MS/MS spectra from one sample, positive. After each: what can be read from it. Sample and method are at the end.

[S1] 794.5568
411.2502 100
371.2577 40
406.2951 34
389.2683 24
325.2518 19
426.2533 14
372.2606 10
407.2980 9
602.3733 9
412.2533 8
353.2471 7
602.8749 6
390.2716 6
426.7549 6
Ion formula C48H76NO8+; adduct and structure open. Another ion of the same compound would help confirm this. RT 308 s.
Peak formulas, by exact mass: 426.2533 C30H34O2+• | 411.2502 C26H35O4+ | 406.2951 C24H40NO4+ | 389.2683 C24H37O4+ | 371.2577 C24H35O3+ | 353.2471 C24H33O2+ | 325.2518 C23H33O+

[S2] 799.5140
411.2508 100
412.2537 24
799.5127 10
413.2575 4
Ion formula C48H72NaO8+; adduct and structure open. RT 310 s.

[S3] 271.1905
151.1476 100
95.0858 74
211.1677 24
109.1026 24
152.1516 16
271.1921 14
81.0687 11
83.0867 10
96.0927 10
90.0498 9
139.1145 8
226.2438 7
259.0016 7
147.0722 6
C15H27O4+; most likely C15H26O4 as [M+H]+. No structure assigned. RT 347 s.
Candidates for C15H26O4 [M+H]+, with the chance of each: [(Z)-2-acetyloxyundec-5-enyl] acetate, CCCCCC=CCCC(COC(C)=O)OC(C)=O, p=8% | CC(=O)OCCC1C(C)(C)CCCC1(C)OC(C)=O, p=4% | CCCCCC=CCC(CCOC(C)=O)OC(C)=O (in silico), p=3% | none of these, p=85%
Peak formulas, by exact mass: 271.1921 C15H27O4+ precursor | 211.1677 C13H23O2+ loss of C2H4O2 | 151.1476 C11H19+ | 95.0858 C7H11+ | 83.0867 C6H11+ | 81.0687 C6H9+

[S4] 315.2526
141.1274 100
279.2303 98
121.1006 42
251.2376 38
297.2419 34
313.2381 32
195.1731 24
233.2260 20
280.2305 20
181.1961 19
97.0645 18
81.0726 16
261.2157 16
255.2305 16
C18H35O4+; most likely C18H34O4 as [M+H]+. No structure assigned. RT 348 s.
Peak formulas, by exact mass: 297.2419 C18H33O3+ loss of H2O | 279.2303 C18H31O2+ loss of 2 H2O | 255.2305 C16H31O2+ loss of C2H4O2 | 251.2376 C17H31O+ loss of CH2O2 + H2O | 233.2260 C17H29+ loss of CH6O4 | 195.1731 C13H23O+ | 181.1961 C13H25+ | 141.1274 C9H17O+ | 121.1006 C9H13+ | 97.0645 C6H9O+

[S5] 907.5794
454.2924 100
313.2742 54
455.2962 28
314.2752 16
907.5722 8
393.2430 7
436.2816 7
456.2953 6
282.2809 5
Ion formula C42H89N2O14P2+; adduct and structure open. Class: Glycerophospholipids. RT 349 s.
Peak formulas, by exact mass: 907.5722 C42H89N2O14P2+ precursor | 282.2809 C18H36NO+

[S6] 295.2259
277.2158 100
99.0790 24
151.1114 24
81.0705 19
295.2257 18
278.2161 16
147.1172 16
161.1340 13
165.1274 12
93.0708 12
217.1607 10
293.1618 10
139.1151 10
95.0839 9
Ion formula C18H31O3+; adduct and structure open. RT 366 s.
Peak formulas, by exact mass: 295.2257 C18H31O3+ precursor | 277.2158 C18H29O2+ loss of H2O | 165.1274 C11H17O+ | 151.1114 C10H15O+ | 147.1172 C11H15+ | 93.0708 C7H9+ | 81.0705 C6H9+

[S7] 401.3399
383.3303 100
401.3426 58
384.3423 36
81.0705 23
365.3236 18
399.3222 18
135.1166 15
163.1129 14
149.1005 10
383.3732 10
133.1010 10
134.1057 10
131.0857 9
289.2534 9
Ion formula C27H45O2+; adduct and structure open. RT 465 s.
Candidates for C27H44O2 [M+H]+, with the chance of each: alfacalcidol, C=C1C(=CC=C2CCCC3(C)C2CCC3C(C)CCCC(C)C)CC(O)CC1O, p=25% | cholesta-5,7-dien-3beta,25-diol, CC(CCCC(C)(C)O)C1CCC2C3=CC=C4CC(O)CCC4(C)C3CCC21C, p=5% | cholesta-5,7-dien-3beta,4beta-diol, CC(C)CCCC(C)C1CCC2C3=CC=C4C(O)C(O)CCC4(C)C3CCC21C, p=3% | none of these, p=67%
Peak formulas, by exact mass: 401.3426 C27H45O2+ precursor | 383.3303 C27H43O+ loss of H2O | 289.2534 C20H33O+ | 163.1129 C11H15O+ | 135.1166 C10H15+ | 133.1010 C10H13+ | 131.0857 C10H11+ | 81.0705 C6H9+

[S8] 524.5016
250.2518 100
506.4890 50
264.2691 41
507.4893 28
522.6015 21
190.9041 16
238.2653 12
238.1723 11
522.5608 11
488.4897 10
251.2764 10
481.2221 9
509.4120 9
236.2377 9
Lipid: Cer 33:1;O2 (C33H65NO3, [M+H]+). RT 576 s.
Peak formulas, by exact mass: 506.4890 C33H64NO2+ loss of H2O | 264.2691 C18H34N+ | 250.2518 C17H32N+ | 236.2377 C16H30N+

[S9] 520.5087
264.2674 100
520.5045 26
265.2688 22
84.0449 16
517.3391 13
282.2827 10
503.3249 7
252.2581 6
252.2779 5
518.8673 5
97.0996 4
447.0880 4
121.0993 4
Ion formula C34H66NO2+; adduct and structure open. Class: Sphingolipids. RT 595 s.
Peak formulas, by exact mass: 520.5045 C34H66NO2+ precursor | 264.2674 C18H34N+ | 84.0449 C4H6NO+

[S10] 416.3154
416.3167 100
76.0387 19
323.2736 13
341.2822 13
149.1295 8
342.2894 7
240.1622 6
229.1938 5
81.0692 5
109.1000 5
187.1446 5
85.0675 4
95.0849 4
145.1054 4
Ion formula C26H42NO3+; adduct and structure open. RT 623 s.
Candidates for C26H43NO4 [M+H-H2O]+, with the chance of each: Glycolithocholic acid, CC(CCC(=O)NCC(=O)O)C1CCC2C3CCC4CC(O)CCC4(C)C3CCC12C, p=10% | none of these, p=90%
Peak formulas, by exact mass: 416.3167 C26H42NO3+ precursor | 342.2894 C24H38O+• | 341.2822 C24H37O+ loss of C2H5NO2 | 323.2736 C24H35+ loss of C2H7NO3 | 229.1938 C17H25+ | 109.1000 C8H13+ | 95.0849 C7H11+ | 81.0692 C6H9+ | 76.0387 C2H6NO2+

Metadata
Organism: Homo sapiens
Acquired on: maXis
Study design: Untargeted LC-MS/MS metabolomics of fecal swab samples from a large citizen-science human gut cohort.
Material: feces
Extract: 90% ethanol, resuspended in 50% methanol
Clinical group: healthy
Data set: AmericanGut3K dataset
Tags: Fecal
Repository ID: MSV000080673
